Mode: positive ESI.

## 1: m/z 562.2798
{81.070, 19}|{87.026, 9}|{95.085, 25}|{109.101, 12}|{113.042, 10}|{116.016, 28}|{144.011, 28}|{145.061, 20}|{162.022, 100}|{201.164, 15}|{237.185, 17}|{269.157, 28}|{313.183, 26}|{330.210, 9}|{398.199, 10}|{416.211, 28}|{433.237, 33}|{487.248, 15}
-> C25H44N3O9S+; most likely C25H43N3O9S as [M+H]+. No structure assigned. It comes off at 200 s.
Fragment ions: 81.070 = C6H9+; 87.026 = C4H7S+; 95.085 = C7H11+; 109.101 = C8H13+; 113.042 = C6H9S+; 116.016 = C4H6NOS+; 144.011 = C5H6NO2S+; 145.061 = C5H9N2O3+; 162.022 = C5H8NO3S+; 201.164 = C15H21+; 237.185 = C15H25O2+; 269.157 = C15H25O2S+; 313.183 = C17H29O3S+; 330.210 = C17H32NO3S+; 398.199 = C20H32NO5S+; 416.211 = C20H34NO6S+; 433.237 = C20H37N2O6S+; 487.248 = C23H39N2O7S+

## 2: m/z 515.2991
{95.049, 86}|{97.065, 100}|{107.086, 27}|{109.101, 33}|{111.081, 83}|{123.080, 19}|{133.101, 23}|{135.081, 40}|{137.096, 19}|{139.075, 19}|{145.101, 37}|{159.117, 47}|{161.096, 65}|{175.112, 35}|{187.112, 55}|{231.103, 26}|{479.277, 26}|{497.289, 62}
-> Composition C30H43O7+; not identified further. Class: Steroids and steroid derivatives. It comes off at 203 s.
Fragment ions: 95.049 = C6H7O+; 97.065 = C6H9O+; 107.086 = C8H11+; 109.101 = C8H13+; 111.081 = C7H11O+; 123.080 = C8H11O+; 133.101 = C10H13+; 135.081 = C9H11O+; 137.096 = C9H13O+; 139.075 = C8H11O2+; 145.101 = C11H13+; 159.117 = C12H15+; 161.096 = C11H13O+; 175.112 = C12H15O+; 187.112 = C13H15O+; 231.103 = C14H15O3+; 497.289 = C30H41O6+

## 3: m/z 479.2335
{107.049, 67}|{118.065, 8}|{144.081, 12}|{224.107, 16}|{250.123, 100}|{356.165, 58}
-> C31H31N2O3+; most likely C31H30N2O3 as [M+H]+. No structure assigned. It comes off at 210 s.
Fragment ions: 107.049 = C7H7O+; 118.065 = C8H8N+; 144.081 = C10H10N+; 224.107 = C15H14NO+; 250.123 = C17H16NO+; 356.165 = C24H22NO2+

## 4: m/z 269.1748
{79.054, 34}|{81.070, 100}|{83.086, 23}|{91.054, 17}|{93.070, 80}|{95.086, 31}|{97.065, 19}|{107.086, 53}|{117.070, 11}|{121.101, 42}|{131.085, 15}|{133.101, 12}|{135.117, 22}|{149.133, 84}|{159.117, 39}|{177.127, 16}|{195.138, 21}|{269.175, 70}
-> Composition C15H25O4+; not identified further. It comes off at 220 s.
Fragment ions: 79.054 = C6H7+; 81.070 = C6H9+; 83.086 = C6H11+; 91.054 = C7H7+; 93.070 = C7H9+; 95.086 = C7H11+; 97.065 = C6H9O+; 107.086 = C8H11+; 117.070 = C9H9+; 131.085 = C10H11+; 133.101 = C10H13+; 135.117 = C10H15+; 149.133 = C11H17+; 159.117 = C12H15+; 177.127 = C12H17O+; 195.138 = C12H19O2+; 269.175 = C15H25O4+ (precursor)

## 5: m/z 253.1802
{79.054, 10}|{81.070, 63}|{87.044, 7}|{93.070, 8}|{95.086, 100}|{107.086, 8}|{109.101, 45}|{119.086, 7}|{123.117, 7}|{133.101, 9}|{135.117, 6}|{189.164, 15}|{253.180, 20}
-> C15H25O3+; most likely C15H24O3 as [M+H]+. No structure assigned. It comes off at 236 s.
Fragment ions: 79.054 = C6H7+; 81.070 = C6H9+; 87.044 = C4H7O2+; 93.070 = C7H9+; 95.086 = C7H11+; 107.086 = C8H11+; 109.101 = C8H13+; 119.086 = C9H11+; 123.117 = C9H15+; 133.101 = C10H13+; 135.117 = C10H15+; 189.164 = C14H21+; 253.180 = C15H25O3+ (precursor)

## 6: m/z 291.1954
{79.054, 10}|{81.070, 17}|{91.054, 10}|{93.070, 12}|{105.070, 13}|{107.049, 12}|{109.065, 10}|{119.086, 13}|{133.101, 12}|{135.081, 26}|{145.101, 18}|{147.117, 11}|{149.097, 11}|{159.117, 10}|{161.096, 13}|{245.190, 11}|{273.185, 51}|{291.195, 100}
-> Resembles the [M+H]+ spectrum of 8-[3-oxo-2-[(E)-pent-2-enyl]cyclopenten-1-yl]octanoic acid (CCC=CCC1=C(CCCCCCCC(=O)O)CCC1=O, m/z 293.2111); the precursor differs by -H2. 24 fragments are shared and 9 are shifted. Formula C18H26O3, [M+H]+. Probably two fewer hydrogens (one more ring or double bond); the site is not known. Treat the relationship as a lead only. It comes off at 218 s.
Fragment ions: 79.054 = C6H7+; 81.070 = C6H9+; 91.054 = C7H7+; 93.070 = C7H9+; 105.070 = C8H9+; 107.049 = C7H7O+; 109.065 = C7H9O+; 119.086 = C9H11+; 133.101 = C10H13+; 135.081 = C9H11O+; 145.101 = C11H13+; 147.117 = C11H15+; 149.097 = C10H13O+; 159.117 = C12H15+; 161.096 = C11H13O+; 245.190 = C17H25O+; 273.185 = C18H25O2+; 291.195 = C18H27O3+ (precursor)

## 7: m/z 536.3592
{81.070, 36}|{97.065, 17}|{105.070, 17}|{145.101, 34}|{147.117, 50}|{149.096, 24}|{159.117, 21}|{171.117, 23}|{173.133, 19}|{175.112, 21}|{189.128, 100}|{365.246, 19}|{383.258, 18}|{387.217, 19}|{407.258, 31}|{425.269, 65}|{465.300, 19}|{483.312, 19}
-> C30H50NO7+; most likely C30H46O7 as [M+NH4]+. No structure assigned. It comes off at 199 s.
Fragment ions: 81.070 = C6H9+; 97.065 = C6H9O+; 105.070 = C8H9+; 145.101 = C11H13+; 147.117 = C11H15+; 149.096 = C10H13O+; 159.117 = C12H15+; 171.117 = C13H15+; 173.133 = C13H17+; 175.112 = C12H15O+; 189.128 = C13H17O+; 407.258 = C27H35O3+; 425.269 = C27H37O4+; 465.300 = C30H41O4+; 483.312 = C30H43O5+

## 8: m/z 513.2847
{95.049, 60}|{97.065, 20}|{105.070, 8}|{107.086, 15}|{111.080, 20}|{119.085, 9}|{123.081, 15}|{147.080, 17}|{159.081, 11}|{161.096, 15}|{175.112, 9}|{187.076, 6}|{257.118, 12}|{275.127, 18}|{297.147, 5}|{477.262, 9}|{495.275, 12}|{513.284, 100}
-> Composition C30H41O7+; not identified further. It comes off at 230 s.
Fragment ions: 95.049 = C6H7O+; 97.065 = C6H9O+; 105.070 = C8H9+; 107.086 = C8H11+; 111.080 = C7H11O+; 119.085 = C9H11+; 123.081 = C8H11O+; 147.080 = C10H11O+; 159.081 = C11H11O+; 161.096 = C11H13O+; 175.112 = C12H15O+; 187.076 = C12H11O2+; 257.118 = C16H17O3+; 275.127 = C16H19O4+; 297.147 = C19H21O3+; 477.262 = C30H37O5+; 495.275 = C30H39O6+; 513.284 = C30H41O7+ (precursor)

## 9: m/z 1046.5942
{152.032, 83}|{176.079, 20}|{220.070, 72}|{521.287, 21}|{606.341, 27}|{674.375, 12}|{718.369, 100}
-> Unknown. It comes off at 214 s.

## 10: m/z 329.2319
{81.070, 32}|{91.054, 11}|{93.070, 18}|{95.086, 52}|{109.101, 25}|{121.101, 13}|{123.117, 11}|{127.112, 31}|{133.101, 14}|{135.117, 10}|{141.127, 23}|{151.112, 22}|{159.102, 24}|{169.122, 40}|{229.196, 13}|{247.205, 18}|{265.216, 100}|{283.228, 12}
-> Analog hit: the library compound | O=C(O)CCCCCCCCCCC(=O)CCCCC(=O)O | [M+H]+ | delta +14.0157 | +CH2. 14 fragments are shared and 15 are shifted. So [M+H]+ of C18H32O5. The link is tentative. It comes off at 215 s.
Fragment ions: 81.070 = C6H9+; 91.054 = C7H7+; 93.070 = C7H9+; 95.086 = C7H11+; 109.101 = C8H13+; 123.117 = C9H15+; 133.101 = C10H13+; 135.117 = C10H15+; 151.112 = C10H15O+; 169.122 = C10H17O2+; 229.196 = C17H25+; 247.205 = C17H27O+; 265.216 = C17H29O2+

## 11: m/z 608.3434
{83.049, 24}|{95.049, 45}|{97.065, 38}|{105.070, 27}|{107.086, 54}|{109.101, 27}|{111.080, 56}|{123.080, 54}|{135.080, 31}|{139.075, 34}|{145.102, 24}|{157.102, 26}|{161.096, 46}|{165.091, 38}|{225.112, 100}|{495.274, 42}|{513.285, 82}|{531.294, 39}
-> C32H50NO10+; most likely C32H46O10 as [M+NH4]+. No structure assigned. Class: Steroids and steroid derivatives. It comes off at 231 s.
Fragment ions: 83.049 = C5H7O+; 95.049 = C6H7O+; 97.065 = C6H9O+; 105.070 = C8H9+; 107.086 = C8H11+; 109.101 = C8H13+; 111.080 = C7H11O+; 123.080 = C8H11O+; 135.080 = C9H11O+; 139.075 = C8H11O2+; 145.102 = C11H13+; 157.102 = C12H13+; 161.096 = C11H13O+; 165.091 = C10H13O2+; 225.112 = C12H17O4+; 495.274 = C30H39O6+; 513.285 = C30H41O7+; 531.294 = C30H43O8+

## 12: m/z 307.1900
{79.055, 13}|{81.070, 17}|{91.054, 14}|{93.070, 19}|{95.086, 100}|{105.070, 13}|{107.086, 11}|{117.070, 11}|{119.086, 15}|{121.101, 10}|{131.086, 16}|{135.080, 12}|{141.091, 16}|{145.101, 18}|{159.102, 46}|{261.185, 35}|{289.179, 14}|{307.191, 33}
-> Composition C18H27O4+; not identified further. It comes off at 222 s.
Fragment ions: 79.055 = C6H7+; 81.070 = C6H9+; 91.054 = C7H7+; 93.070 = C7H9+; 95.086 = C7H11+; 105.070 = C8H9+; 107.086 = C8H11+; 117.070 = C9H9+; 119.086 = C9H11+; 131.086 = C10H11+; 135.080 = C9H11O+; 141.091 = C8H13O2+; 145.101 = C11H13+; 159.102 = C8H15O3+; 261.185 = C17H25O2+; 289.179 = C18H25O3+; 307.191 = C18H27O4+ (precursor)

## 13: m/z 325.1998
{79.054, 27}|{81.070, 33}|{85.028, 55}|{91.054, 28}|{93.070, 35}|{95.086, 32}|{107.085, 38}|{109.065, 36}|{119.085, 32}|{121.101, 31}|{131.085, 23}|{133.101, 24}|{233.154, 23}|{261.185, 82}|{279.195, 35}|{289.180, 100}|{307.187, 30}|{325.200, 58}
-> Composition C18H29O5+; not identified further. It comes off at 207 s.
Fragment ions: 79.054 = C6H7+; 81.070 = C6H9+; 85.028 = C4H5O2+; 91.054 = C7H7+; 93.070 = C7H9+; 95.086 = C7H11+; 107.085 = C8H11+; 109.065 = C7H9O+; 119.085 = C9H11+; 131.085 = C10H11+; 133.101 = C10H13+; 233.154 = C15H21O2+; 261.185 = C17H25O2+; 279.195 = C17H27O3+; 289.180 = C18H25O3+; 325.200 = C18H29O5+ (precursor)

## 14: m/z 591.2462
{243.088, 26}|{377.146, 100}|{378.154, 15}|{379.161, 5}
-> Not annotated. It comes off at 213 s.

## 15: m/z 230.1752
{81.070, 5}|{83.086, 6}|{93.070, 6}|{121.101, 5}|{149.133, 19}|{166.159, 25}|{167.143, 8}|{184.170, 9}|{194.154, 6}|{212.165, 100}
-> C12H24NO3+; most likely C12H23NO3 as [M+H]+. No structure assigned. Class: Fatty Acyls. It comes off at 203 s.
Fragment ions: 81.070 = C6H9+; 83.086 = C6H11+; 93.070 = C7H9+; 149.133 = C11H17+; 166.159 = C11H20N+; 167.143 = C11H19O+; 184.170 = C11H22NO+; 194.154 = C12H20NO+; 212.165 = C12H22NO2+
Chance of each structure for C12H23NO3 [M+H]+: 21% 12-amino-12-oxododecanoic acid, NC(=O)CCCCCCCCCCC(=O)O (in silico); 79% not listed

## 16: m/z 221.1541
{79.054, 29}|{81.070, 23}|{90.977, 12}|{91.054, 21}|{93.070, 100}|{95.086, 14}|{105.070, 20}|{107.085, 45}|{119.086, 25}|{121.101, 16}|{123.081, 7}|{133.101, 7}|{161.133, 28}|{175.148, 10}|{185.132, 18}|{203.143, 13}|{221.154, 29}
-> Composition C14H21O2+; not identified further. It comes off at 240 s.
Fragment ions: 79.054 = C6H7+; 81.070 = C6H9+; 91.054 = C7H7+; 93.070 = C7H9+; 95.086 = C7H11+; 105.070 = C8H9+; 107.085 = C8H11+; 119.086 = C9H11+; 123.081 = C8H11O+; 133.101 = C10H13+; 161.133 = C12H17+; 175.148 = C13H19+; 185.132 = C14H17+; 203.143 = C14H19O+; 221.154 = C14H21O2+ (precursor)

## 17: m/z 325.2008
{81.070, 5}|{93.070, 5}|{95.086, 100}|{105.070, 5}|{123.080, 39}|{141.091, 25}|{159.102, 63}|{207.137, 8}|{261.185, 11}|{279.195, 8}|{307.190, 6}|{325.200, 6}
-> Composition C18H29O5+; not identified further. It comes off at 233 s.
Fragment ions: 81.070 = C6H9+; 93.070 = C7H9+; 95.086 = C7H11+; 105.070 = C8H9+; 123.080 = C8H11O+; 141.091 = C8H13O2+; 159.102 = C8H15O3+; 207.137 = C13H19O2+; 261.185 = C17H25O2+; 279.195 = C17H27O3+; 307.190 = C18H27O4+; 325.200 = C18H29O5+ (precursor)

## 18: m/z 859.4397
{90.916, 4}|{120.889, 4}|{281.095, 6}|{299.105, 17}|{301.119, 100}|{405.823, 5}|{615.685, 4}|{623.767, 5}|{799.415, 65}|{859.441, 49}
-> Unknown. It comes off at 238 s.

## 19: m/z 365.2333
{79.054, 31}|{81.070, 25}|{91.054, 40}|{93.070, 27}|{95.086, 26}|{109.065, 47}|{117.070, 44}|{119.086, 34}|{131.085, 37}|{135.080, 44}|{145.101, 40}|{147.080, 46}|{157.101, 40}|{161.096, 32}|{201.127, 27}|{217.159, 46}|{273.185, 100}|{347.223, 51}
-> Composition C21H33O5+; not identified further. It comes off at 232 s.
Fragment ions: 79.054 = C6H7+; 81.070 = C6H9+; 91.054 = C7H7+; 93.070 = C7H9+; 95.086 = C7H11+; 109.065 = C7H9O+; 117.070 = C9H9+; 119.086 = C9H11+; 131.085 = C10H11+; 135.080 = C9H11O+; 145.101 = C11H13+; 147.080 = C10H11O+; 157.101 = C12H13+; 161.096 = C11H13O+; 201.127 = C14H17O+; 217.159 = C15H21O+; 273.185 = C18H25O2+; 347.223 = C21H31O4+

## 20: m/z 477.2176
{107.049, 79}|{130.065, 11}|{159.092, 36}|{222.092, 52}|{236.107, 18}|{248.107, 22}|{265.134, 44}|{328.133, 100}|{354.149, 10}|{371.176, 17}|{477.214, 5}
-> C31H29N2O3+; most likely C31H28N2O3 as [M+H]+. No structure assigned. It comes off at 215 s.
Fragment ions: 107.049 = C7H7O+; 130.065 = C9H8N+; 159.092 = C10H11N2+; 222.092 = C15H12NO+; 236.107 = C16H14NO+; 248.107 = C17H14NO+; 265.134 = C17H17N2O+; 328.133 = C22H18NO2+; 354.149 = C24H20NO2+; 371.176 = C24H23N2O2+; 477.214 = C31H29N2O3+ (precursor)

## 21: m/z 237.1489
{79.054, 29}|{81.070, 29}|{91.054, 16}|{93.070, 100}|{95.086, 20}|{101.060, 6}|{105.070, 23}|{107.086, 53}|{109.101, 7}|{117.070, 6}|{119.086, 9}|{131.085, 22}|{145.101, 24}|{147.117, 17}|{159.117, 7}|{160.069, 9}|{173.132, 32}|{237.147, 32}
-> Composition C14H21O3+; not identified further. It comes off at 210 s.
Fragment ions: 79.054 = C6H7+; 81.070 = C6H9+; 91.054 = C7H7+; 93.070 = C7H9+; 95.086 = C7H11+; 101.060 = C5H9O2+; 105.070 = C8H9+; 107.086 = C8H11+; 109.101 = C8H13+; 117.070 = C9H9+; 119.086 = C9H11+; 131.085 = C10H11+; 145.101 = C11H13+; 147.117 = C11H15+; 159.117 = C12H15+; 173.132 = C13H17+; 237.147 = C14H21O3+ (precursor)

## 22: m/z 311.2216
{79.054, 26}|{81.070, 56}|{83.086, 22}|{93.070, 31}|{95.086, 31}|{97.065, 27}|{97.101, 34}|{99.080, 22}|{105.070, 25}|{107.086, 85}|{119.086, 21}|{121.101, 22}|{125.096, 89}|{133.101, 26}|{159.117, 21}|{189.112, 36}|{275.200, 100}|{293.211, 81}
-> Composition C18H31O4+; not identified further. It comes off at 233 s.
Fragment ions: 79.054 = C6H7+; 81.070 = C6H9+; 83.086 = C6H11+; 93.070 = C7H9+; 95.086 = C7H11+; 97.065 = C6H9O+; 97.101 = C7H13+; 99.080 = C6H11O+; 105.070 = C8H9+; 107.086 = C8H11+; 119.086 = C9H11+; 125.096 = C8H13O+; 133.101 = C10H13+; 159.117 = C12H15+; 189.112 = C9H17O4+; 275.200 = C18H27O2+; 293.211 = C18H29O3+

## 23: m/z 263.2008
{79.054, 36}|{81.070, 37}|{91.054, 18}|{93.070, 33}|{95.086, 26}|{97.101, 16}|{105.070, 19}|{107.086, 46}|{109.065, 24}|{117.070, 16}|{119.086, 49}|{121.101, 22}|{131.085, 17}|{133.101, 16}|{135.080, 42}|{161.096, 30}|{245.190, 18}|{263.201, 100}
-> Composition C17H27O2+; not identified further. It comes off at 239 s.
Fragment ions: 79.054 = C6H7+; 81.070 = C6H9+; 91.054 = C7H7+; 93.070 = C7H9+; 95.086 = C7H11+; 97.101 = C7H13+; 105.070 = C8H9+; 107.086 = C8H11+; 109.065 = C7H9O+; 117.070 = C9H9+; 119.086 = C9H11+; 131.085 = C10H11+; 133.101 = C10H13+; 135.080 = C9H11O+; 161.096 = C11H13O+; 245.190 = C17H25O+; 263.201 = C17H27O2+ (precursor)

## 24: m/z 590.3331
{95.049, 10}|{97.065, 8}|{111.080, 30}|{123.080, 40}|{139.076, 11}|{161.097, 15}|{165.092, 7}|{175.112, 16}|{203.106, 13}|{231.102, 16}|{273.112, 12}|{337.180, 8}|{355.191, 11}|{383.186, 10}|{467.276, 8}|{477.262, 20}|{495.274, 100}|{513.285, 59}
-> C32H48NO9+; most likely C32H44O9 as [M+NH4]+. No structure assigned. Class: Steroids and steroid derivatives. It comes off at 224 s.
Fragment ions: 95.049 = C6H7O+; 97.065 = C6H9O+; 111.080 = C7H11O+; 123.080 = C8H11O+; 139.076 = C8H11O2+; 161.097 = C11H13O+; 165.092 = C10H13O2+; 175.112 = C12H15O+; 203.106 = C13H15O2+; 231.102 = C14H15O3+; 273.112 = C16H17O4+; 337.180 = C22H25O3+; 355.191 = C22H27O4+; 383.186 = C23H27O5+; 477.262 = C30H37O5+; 495.274 = C30H39O6+; 513.285 = C30H41O7+
Chance of each structure for C32H44O9 [M+NH4]+: 16% CC(=O)OC(C)(C)C=CC(=O)C(C)(O)C1C(O)CC2(C)C3C(O)C=C4C(C=C(O)C(=O)C4(C)C)C3(C)C(=O)CC12C; 84% not listed

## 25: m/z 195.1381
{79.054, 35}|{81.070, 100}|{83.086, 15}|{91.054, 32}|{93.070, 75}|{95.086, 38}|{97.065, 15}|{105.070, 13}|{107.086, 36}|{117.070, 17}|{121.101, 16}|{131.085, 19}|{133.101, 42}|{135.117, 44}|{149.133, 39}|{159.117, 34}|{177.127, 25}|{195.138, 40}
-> Composition C12H19O2+; not identified further. It comes off at 225 s.
Fragment ions: 79.054 = C6H7+; 81.070 = C6H9+; 83.086 = C6H11+; 91.054 = C7H7+; 93.070 = C7H9+; 95.086 = C7H11+; 97.065 = C6H9O+; 105.070 = C8H9+; 107.086 = C8H11+; 117.070 = C9H9+; 131.085 = C10H11+; 133.101 = C10H13+; 135.117 = C10H15+; 149.133 = C11H17+; 159.117 = C12H15+; 177.127 = C12H17O+; 195.138 = C12H19O2+ (precursor)

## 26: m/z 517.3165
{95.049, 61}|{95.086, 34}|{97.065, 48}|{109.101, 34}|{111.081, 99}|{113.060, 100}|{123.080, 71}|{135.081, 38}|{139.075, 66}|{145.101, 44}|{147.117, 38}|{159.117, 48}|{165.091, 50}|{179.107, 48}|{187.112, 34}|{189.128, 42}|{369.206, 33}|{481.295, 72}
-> C30H45O7+; most likely C30H44O7 as [M+H]+. No structure assigned. Class: Steroids and steroid derivatives. It comes off at 221 s.
Fragment ions: 95.049 = C6H7O+; 95.086 = C7H11+; 97.065 = C6H9O+; 109.101 = C8H13+; 111.081 = C7H11O+; 113.060 = C6H9O2+; 123.080 = C8H11O+; 135.081 = C9H11O+; 139.075 = C8H11O2+; 145.101 = C11H13+; 147.117 = C11H15+; 159.117 = C12H15+; 165.091 = C10H13O2+; 179.107 = C11H15O2+; 187.112 = C13H15O+; 189.128 = C13H17O+; 369.206 = C23H29O4+; 481.295 = C30H41O5+
Chance of each structure for C30H44O7 [M+H]+: 14% Cucurbitacin D, CC(C)(O)C=CC(=O)C(C)(O)C1C(O)CC2(C)C3CC=C4C(CC(O)C(=O)C4(C)C)C3(C)C(=O)CC12C; 86% not listed

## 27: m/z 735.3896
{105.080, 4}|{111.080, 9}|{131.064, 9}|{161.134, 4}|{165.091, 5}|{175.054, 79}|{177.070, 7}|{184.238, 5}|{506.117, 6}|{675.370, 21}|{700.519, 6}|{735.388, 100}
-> Not annotated. It comes off at 220 s.

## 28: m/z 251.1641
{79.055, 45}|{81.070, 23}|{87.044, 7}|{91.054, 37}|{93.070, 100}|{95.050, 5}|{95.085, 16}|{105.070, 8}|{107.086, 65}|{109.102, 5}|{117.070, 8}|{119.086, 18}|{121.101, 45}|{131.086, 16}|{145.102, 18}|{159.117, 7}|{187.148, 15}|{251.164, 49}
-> Composition C15H23O3+; not identified further. It comes off at 229 s.
Fragment ions: 79.055 = C6H7+; 81.070 = C6H9+; 87.044 = C4H7O2+; 91.054 = C7H7+; 93.070 = C7H9+; 95.050 = C6H7O+; 95.085 = C7H11+; 105.070 = C8H9+; 107.086 = C8H11+; 109.102 = C8H13+; 117.070 = C9H9+; 119.086 = C9H11+; 131.086 = C10H11+; 145.102 = C11H13+; 159.117 = C12H15+; 187.148 = C14H19+; 251.164 = C15H23O3+ (precursor)

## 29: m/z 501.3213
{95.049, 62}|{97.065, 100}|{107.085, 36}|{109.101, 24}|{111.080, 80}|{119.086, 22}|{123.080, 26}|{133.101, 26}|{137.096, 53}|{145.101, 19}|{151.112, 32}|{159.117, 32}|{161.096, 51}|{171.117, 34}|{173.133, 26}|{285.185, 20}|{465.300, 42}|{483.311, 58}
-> Composition C30H45O6+; not identified further. It comes off at 227 s.
Fragment ions: 95.049 = C6H7O+; 97.065 = C6H9O+; 107.085 = C8H11+; 109.101 = C8H13+; 111.080 = C7H11O+; 119.086 = C9H11+; 123.080 = C8H11O+; 133.101 = C10H13+; 137.096 = C9H13O+; 145.101 = C11H13+; 151.112 = C10H15O+; 159.117 = C12H15+; 161.096 = C11H13O+; 171.117 = C13H15+; 173.133 = C13H17+; 285.185 = C19H25O2+; 465.300 = C30H41O4+; 483.311 = C30H43O5+

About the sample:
Species: Cucumis melo
Mass spectrometer: Q Exactive
Study design: Melon roots were inoculated with Pseudomonas and Bacillus strains, including Bacillus velezensis FZB42 and mutants lacking lipopeptide or biofilm genes. Roots were sampled after 5 days in three root sections (start, middle, end) and compared with uninoculated controls.
This injection: material: root, middle section; time: 5 days
Project: bacterized roots
MassIVE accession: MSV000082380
